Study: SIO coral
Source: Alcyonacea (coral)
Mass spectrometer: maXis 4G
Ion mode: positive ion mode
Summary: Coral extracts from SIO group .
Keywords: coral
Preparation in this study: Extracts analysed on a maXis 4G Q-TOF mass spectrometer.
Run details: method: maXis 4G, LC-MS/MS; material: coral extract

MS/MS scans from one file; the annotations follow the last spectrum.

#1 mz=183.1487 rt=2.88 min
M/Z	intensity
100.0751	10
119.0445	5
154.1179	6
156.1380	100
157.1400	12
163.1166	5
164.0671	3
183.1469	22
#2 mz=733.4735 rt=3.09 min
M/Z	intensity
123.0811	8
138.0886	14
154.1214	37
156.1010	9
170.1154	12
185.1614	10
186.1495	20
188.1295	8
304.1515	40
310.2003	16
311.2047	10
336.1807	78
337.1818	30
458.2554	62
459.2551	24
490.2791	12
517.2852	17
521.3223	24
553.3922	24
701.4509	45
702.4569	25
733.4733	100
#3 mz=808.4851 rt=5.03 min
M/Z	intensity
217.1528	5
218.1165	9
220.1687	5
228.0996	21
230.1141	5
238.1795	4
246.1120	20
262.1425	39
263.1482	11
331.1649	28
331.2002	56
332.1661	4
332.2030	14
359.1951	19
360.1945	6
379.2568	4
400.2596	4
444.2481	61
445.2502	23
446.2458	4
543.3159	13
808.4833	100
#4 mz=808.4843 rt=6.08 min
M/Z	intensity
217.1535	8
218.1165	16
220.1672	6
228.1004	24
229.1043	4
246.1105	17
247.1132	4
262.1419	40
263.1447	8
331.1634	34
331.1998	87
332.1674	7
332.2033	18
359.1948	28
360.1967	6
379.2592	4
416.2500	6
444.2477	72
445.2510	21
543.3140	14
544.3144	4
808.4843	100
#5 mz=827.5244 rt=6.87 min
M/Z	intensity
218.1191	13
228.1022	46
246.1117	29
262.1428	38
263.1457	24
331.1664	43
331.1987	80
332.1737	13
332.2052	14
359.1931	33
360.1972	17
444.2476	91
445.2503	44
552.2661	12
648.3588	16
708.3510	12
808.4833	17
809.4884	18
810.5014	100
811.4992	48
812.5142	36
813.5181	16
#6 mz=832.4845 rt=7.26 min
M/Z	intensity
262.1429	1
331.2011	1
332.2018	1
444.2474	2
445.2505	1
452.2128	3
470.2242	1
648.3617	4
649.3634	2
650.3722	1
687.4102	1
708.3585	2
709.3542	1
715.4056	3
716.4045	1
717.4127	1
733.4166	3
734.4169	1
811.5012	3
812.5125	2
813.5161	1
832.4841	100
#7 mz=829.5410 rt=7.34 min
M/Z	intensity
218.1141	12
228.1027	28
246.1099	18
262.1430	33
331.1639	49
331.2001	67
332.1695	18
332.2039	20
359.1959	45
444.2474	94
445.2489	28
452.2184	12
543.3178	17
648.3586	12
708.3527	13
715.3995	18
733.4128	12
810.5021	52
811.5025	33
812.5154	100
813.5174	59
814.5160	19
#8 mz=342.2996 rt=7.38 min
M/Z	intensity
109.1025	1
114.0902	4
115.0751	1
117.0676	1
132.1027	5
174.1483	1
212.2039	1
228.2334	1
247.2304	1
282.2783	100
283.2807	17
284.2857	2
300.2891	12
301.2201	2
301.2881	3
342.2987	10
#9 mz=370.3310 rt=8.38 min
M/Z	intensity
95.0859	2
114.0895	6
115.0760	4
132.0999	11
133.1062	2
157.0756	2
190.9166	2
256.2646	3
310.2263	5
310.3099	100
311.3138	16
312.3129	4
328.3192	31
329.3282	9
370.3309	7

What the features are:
1 (183.1487): Likely formula C10H18N2O ([M+H]+, ion C10H19N2O+).
Fragment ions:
  100.0751 C5H10NO+ loss of C5H9N
  156.1380 C9H18NO+ loss of HCN
  183.1469 C10H19N2O+ (precursor)
2 (733.4735): Likely formula C39H64N4O9 ([M+H]+, ion C39H65N4O9+). Likely class: Peptidomimetics. Estimated probability 0.96.
Fragment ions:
  138.0886 C6H10N4+•
  154.1214 C9H16NO+
  156.1010 C8H14NO2+
  188.1295 C12H16N2+•
  310.2003 C17H28NO4+
  311.2047 C14H31O7+
  336.1807 C18H26NO5+
  490.2791 C27H40NO7+
  517.2852 C23H41N4O9+
  521.3223 C28H45N2O7+
  553.3922 C29H53N4O6+
  702.4569 C38H62N4O8+•
  733.4733 C39H65N4O9+ (precursor)
3 (808.4851): Likely formula C44H65N5O9 ([M+H]+, ion C44H66N5O9+). Likely class: Peptidomimetics. Estimated probability 0.98.
Fragment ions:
  218.1165 C13H16NO2+
  220.1687 C14H22NO+
  238.1795 C14H24NO2+
  246.1120 C14H16NO3+
  262.1425 C15H20NO3+
  331.1649 C18H23N2O4+
  331.2002 C19H27N2O3+
  359.1951 C20H27N2O4+
  360.1945 C24H26NO2+
  379.2568 C21H35N2O4+
  444.2481 C24H34N3O5+
  543.3159 C29H43N4O6+
  808.4833 C44H66N5O9+ (precursor)
Candidates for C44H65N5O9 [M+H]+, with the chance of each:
  Viequeamide b, C#CCCCC1OC(=O)C(C(C)C)NC(=O)C(C)N(C)C(=O)C2CCCN2C(=O)C(Cc2ccccc2)OC(=O)C(C(C)C)N(C)C(=O)C(C(C)C)NC(=O)C1(C)C 0.13
  none of these 0.87
4 (808.4843): Likely formula C44H65N5O9 ([M+H]+, ion C44H66N5O9+). Likely class: Peptidomimetics. Estimated probability 0.99.
Fragment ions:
  217.1535 C10H21N2O3+
  218.1165 C13H16NO2+
  228.1004 C14H14NO2+
  331.1634 C18H23N2O4+
  331.1998 C19H27N2O3+
  359.1948 C20H27N2O4+
  379.2592 C21H35N2O4+
  416.2500 C18H34N5O6+
  444.2477 C24H34N3O5+
  543.3140 C29H43N4O6+
  808.4843 C44H66N5O9+ (precursor)
Candidates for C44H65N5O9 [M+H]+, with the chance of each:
  Viequeamide b, C#CCCCC1OC(=O)C(C(C)C)NC(=O)C(C)N(C)C(=O)C2CCCN2C(=O)C(Cc2ccccc2)OC(=O)C(C(C)C)N(C)C(=O)C(C(C)C)NC(=O)C1(C)C 0.13
  none of these 0.87
5 (827.5244): Likely formula C44H67N5O9 ([M+NH4]+, ion C44H71N6O9+). Likely class: Peptidomimetics. Estimated probability 0.97.
Fragment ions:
  228.1022 C14H14NO2+
  246.1117 C14H16NO3+
  262.1428 C15H20NO3+
  263.1457 C8H19N6O4+
  331.1664 C19H19N6+
  332.1737 C21H22N3O+
  360.1972 C12H30N3O9+
  444.2476 C24H34N3O5+
  648.3588 C32H50N5O9+
  809.4884 C44H67N5O9+•
  810.5014 C44H68N5O9+ loss of NH3
Candidates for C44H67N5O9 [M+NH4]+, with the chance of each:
  Viequeamide C, C=CCCCC1OC(=O)C(C(C)C)NC(=O)C(C)N(C)C(=O)C2CCCN2C(=O)C(Cc2ccccc2)OC(=O)C(C(C)C)N(C)C(=O)C(C(C)C)NC(=O)C1(C)C 0.15
  none of these 0.85
6 (832.4845): Likely formula C44H67N5O9 ([M+Na]+, ion C44H67N5NaO9+). Likely class: Peptidomimetics.
Fragment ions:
  262.1429 C15H20NO3+
  733.4166 C41H57N4O8+ loss of C3H10NNaO
  734.4169 C39H59N4NaO8+•
  832.4841 C44H67N5NaO9+ (precursor)
Candidates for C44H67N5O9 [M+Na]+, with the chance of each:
  Viequeamide C, C=CCCCC1OC(=O)C(C(C)C)NC(=O)C(C)N(C)C(=O)C2CCCN2C(=O)C(Cc2ccccc2)OC(=O)C(C(C)C)N(C)C(=O)C(C(C)C)NC(=O)C1(C)C 0.13
  CCCCCC1OC(=O)C(C(C)C)NC(=O)C(C)N(C)C(=O)C2CCCN2C(=O)C(Cc2ccccc2)OC(=O)C(C(C)C)N(C)C(=O)C(C(C)C)NC(=O)C12CC2 (in silico) 0.03
  none of these 0.84
7 (829.5410): Likely formula C44H69N5O9 ([M+NH4]+, ion C44H73N6O9+). Likely class: Peptidomimetics.
Fragment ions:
  262.1430 C15H20NO3+
  331.2001 C19H27N2O3+
  444.2474 C24H34N3O5+
  543.3178 C29H43N4O6+
  648.3586 C32H50N5O9+
  715.3995 C36H55N6O9+
  811.5025 C44H69N5O9+•
  812.5154 C44H70N5O9+ loss of NH3
  814.5160 C43H70N6O9+•
Candidates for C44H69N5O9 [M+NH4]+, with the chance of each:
  CCCCCC1OC(=O)C(C(C)C)NC(=O)C(C)N(C)C(=O)C2CCCN2C(=O)C(Cc2ccccc2)OC(=O)C(C(C)C)N(C)C(=O)C(C(C)C)NC(=O)C1(C)C 0.15
  none of these 0.85
8 (342.2996): Ion formula C20H40NO3+; adduct and structure open.
Fragment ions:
  282.2783 C18H36NO+ loss of C2H4O2
  300.2891 C18H38NO2+ loss of C2H2O
  342.2987 C20H40NO3+ (precursor)
Candidates, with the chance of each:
  CCCCCCCCCCCCCCCC(=O)C(CO)NC(C)=O as [M+H]+ (in silico) 0.16
  [(2S,3S,4R)-2-amino-3,4-dihydroxyoctadecyl] acetate, CCCCCCCCCCCCCCC(O)C(O)C(N)COC(C)=O as [M+H-H2O]+ 0.04
  none of these 0.80
9 (370.3310): Ion formula C22H44NO3+; adduct and structure open.
Fragment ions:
  310.3099 C20H40NO+ loss of C2H4O2
  328.3192 C20H42NO2+ loss of C2H2O
  370.3309 C22H44NO3+ (precursor)
